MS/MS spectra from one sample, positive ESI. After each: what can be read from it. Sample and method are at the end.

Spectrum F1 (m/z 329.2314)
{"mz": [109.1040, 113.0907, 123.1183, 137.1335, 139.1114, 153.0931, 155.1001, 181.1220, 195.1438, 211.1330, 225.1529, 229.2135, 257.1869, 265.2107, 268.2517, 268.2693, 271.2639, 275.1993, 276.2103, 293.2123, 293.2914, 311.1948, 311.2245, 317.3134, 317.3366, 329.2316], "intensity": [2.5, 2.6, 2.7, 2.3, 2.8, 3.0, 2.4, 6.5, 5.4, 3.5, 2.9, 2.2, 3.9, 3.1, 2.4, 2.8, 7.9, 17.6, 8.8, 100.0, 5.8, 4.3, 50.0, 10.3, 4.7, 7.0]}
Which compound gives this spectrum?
The ion is C18H33O5+. Estimated probability 0.95. It comes off at 18.7 min.
Peak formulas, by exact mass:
181.1220 C11H17O2+ (C7H16O3 lost)
275.1993 C18H27O2+ (3 H2O lost)
293.2123 C18H29O3+ (2 H2O lost)
311.2245 C18H31O4+ (H2O lost)
329.2316 C18H33O5+ precursor
Candidates, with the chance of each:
0.30 Phloionic acid, O=C(O)CCCCCCCC(O)C(O)CCCCCCCC(=O)O as [M+H-H2O]+
0.11 Aspicilin, CC1CCCCCCCCCCC(O)C(O)C(O)C=CC(=O)O1 as [M+H]+
0.59 something else

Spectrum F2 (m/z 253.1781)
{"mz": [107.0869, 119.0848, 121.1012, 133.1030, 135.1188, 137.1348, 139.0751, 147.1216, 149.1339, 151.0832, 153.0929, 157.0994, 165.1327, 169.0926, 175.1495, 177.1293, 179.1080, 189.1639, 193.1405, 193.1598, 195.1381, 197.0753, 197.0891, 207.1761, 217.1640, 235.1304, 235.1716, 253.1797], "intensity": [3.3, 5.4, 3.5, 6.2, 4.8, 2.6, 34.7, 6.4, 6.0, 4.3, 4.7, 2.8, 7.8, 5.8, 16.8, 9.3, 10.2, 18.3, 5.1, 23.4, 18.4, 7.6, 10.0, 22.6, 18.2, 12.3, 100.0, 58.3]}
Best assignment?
Likely formula C15H24O3 ([M+H]+, ion C15H25O3+). Estimated probability 0.93. It comes off at 18.8 min.
Peak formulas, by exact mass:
119.0848 C9H11+ (C6H14O3 lost)
133.1030 C10H13+ (C5H12O3 lost)
135.1188 C10H15+ (C5H10O3 lost)
139.0751 C8H11O2+ (C7H14O lost)
149.1339 C11H17+ (C4H8O3 lost)
153.0929 C9H13O2+ (C6H12O lost)
175.1495 C13H19+ (C2H6O3 lost)
177.1293 C12H17O+ (C3H8O2 lost)
179.1080 C11H15O2+ (C4H10O lost)
189.1639 C14H21+ (CH2O2 + H2O lost)
193.1598 C13H21O+ (C2H4O2 lost)
195.1381 C12H19O2+ (C3H6O lost)
207.1761 C14H23O+ (CH2O2 lost)
235.1716 C15H23O2+ (H2O lost)
253.1797 C15H25O3+ precursor

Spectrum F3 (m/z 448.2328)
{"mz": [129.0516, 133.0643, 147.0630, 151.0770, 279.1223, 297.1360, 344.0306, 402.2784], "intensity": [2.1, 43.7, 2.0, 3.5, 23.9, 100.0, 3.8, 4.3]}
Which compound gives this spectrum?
Likely formula C24H30O7 ([M+NH4]+, ion C24H34NO7+). Estimated probability 0.94. It comes off at 18.9 min.
Peak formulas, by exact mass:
133.0643 C9H9O+
279.1223 C15H19O5+ (C9H15NO2 lost)
297.1360 C15H21O6+ (C9H13NO lost)

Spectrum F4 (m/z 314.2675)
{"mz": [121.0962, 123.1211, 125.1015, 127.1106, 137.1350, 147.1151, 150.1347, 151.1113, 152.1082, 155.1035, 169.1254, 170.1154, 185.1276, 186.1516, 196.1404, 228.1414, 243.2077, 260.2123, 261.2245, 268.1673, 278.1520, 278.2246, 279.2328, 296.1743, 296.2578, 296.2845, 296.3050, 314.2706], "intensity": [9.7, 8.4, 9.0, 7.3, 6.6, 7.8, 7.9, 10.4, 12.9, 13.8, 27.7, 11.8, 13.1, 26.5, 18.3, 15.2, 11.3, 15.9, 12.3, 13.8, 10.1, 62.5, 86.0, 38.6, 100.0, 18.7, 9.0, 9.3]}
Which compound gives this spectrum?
The ion is C18H36NO3+. Estimated probability 0.91. It comes off at 19.0 min.
Peak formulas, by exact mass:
127.1106 C8H15O+ (C10H21NO2 lost)
137.1350 C10H17+ (C8H19NO3 lost)
151.1113 C10H15O+ (C8H21NO2 lost)
152.1082 C9H14NO+ (C9H22O2 lost)
186.1516 C10H20NO2+ (C8H16O lost)
261.2245 C18H29O+ (2 H2O + NH3 lost)
279.2328 C18H31O2+ (H2O + NH3 lost)
296.2578 C18H34NO2+ (H2O lost)
314.2706 C18H36NO3+ precursor

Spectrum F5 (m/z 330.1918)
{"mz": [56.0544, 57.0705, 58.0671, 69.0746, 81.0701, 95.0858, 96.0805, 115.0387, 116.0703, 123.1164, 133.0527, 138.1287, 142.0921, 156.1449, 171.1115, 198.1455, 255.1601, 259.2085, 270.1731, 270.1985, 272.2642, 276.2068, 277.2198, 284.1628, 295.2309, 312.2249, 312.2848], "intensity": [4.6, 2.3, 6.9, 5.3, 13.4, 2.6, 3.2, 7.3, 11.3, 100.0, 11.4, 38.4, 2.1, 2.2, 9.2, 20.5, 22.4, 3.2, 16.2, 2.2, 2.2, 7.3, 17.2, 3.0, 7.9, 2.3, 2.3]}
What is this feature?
Likely formula C16H27NO6 ([M+H]+, ion C16H28NO6+). Estimated probability 0.97. It comes off at 19.0 min.
Peak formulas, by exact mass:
58.0671 C3H8N+
81.0701 C6H9+
115.0387 C5H7O3+
116.0703 C5H10NO2+
123.1164 C9H15+
138.1287 C9H16N+ (C7H12O6 lost)
255.1601 C14H23O4+ (C2H5NO2 lost)
270.1731 C14H24NO4+ (C2H4O2 lost)

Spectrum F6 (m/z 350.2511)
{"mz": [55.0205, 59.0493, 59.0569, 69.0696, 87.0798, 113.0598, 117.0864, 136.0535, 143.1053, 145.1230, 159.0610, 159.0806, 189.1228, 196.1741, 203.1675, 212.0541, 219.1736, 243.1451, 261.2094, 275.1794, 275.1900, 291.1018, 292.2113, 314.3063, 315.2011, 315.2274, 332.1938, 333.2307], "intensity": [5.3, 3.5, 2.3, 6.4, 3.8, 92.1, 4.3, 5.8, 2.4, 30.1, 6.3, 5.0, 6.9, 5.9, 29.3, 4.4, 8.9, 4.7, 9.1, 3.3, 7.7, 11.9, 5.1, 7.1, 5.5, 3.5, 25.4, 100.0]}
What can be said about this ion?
The ion is C17H36NO6+. Estimated probability 0.95. It comes off at 19.0 min.
Peak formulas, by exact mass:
69.0696 C5H9+
113.0598 C6H9O2+
145.1230 C8H17O2+
159.0806 C11H11O+ (C6H25NO5 lost)
219.1736 C15H23O+ (C2H13NO5 lost)
261.2094 C14H29O4+ (C3H7NO2 lost)
292.2113 C14H30NO5+ (C3H6O lost)
333.2307 C17H33O6+ (NH3 lost)

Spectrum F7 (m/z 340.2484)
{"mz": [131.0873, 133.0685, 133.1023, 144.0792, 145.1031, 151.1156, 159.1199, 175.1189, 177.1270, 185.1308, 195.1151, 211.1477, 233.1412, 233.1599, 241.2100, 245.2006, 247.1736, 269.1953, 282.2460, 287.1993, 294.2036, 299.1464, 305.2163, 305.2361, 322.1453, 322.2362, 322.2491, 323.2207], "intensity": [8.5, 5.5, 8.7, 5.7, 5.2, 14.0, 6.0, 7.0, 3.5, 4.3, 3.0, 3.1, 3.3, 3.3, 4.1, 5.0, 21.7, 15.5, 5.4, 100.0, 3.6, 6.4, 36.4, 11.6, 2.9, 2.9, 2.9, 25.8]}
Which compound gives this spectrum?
The ion is C19H34NO4+. Estimated probability 0.91. It comes off at 19.1 min.
Peak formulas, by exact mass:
131.0873 C10H11+
133.1023 C10H13+
145.1031 C11H13+ (C8H21NO4 lost)
282.2460 C17H32NO2+ (C2H2O2 lost)
287.1993 C19H27O2+ (2 H2O + NH3 lost)
305.2163 C19H29O3+ (H2O + NH3 lost)
323.2207 C19H31O4+ (NH3 lost)

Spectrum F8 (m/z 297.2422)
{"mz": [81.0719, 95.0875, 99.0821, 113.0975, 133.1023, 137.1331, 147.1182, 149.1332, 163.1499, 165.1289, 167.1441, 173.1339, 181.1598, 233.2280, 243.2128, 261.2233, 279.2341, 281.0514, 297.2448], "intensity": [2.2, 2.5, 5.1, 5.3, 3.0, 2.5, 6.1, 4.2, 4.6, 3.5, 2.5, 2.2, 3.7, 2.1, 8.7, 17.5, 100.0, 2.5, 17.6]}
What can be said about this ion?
Likely formula C18H32O3 ([M+H]+, ion C18H33O3+). Likely class: Fatty Acyls. Estimated probability 0.93. It comes off at 19.1 min.
Peak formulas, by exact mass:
99.0821 C6H11O+ (C12H22O2 lost)
113.0975 C7H13O+ (C11H20O2 lost)
147.1182 C11H15+ (C7H18O3 lost)
149.1332 C11H17+ (C7H16O3 lost)
163.1499 C12H19+ (C6H14O3 lost)
243.2128 C18H27+ (3 H2O lost)
261.2233 C18H29O+ (2 H2O lost)
279.2341 C18H31O2+ (H2O lost)
297.2448 C18H33O3+ precursor

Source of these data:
Acquired on: TripleTOF 5600
This injection: method: TripleTOF 5600+ positive, Phenyl-Hexyl nanoLC; treatment: 1 M NaCl (optimal); run type: medium control; material: culture medium
Dataset: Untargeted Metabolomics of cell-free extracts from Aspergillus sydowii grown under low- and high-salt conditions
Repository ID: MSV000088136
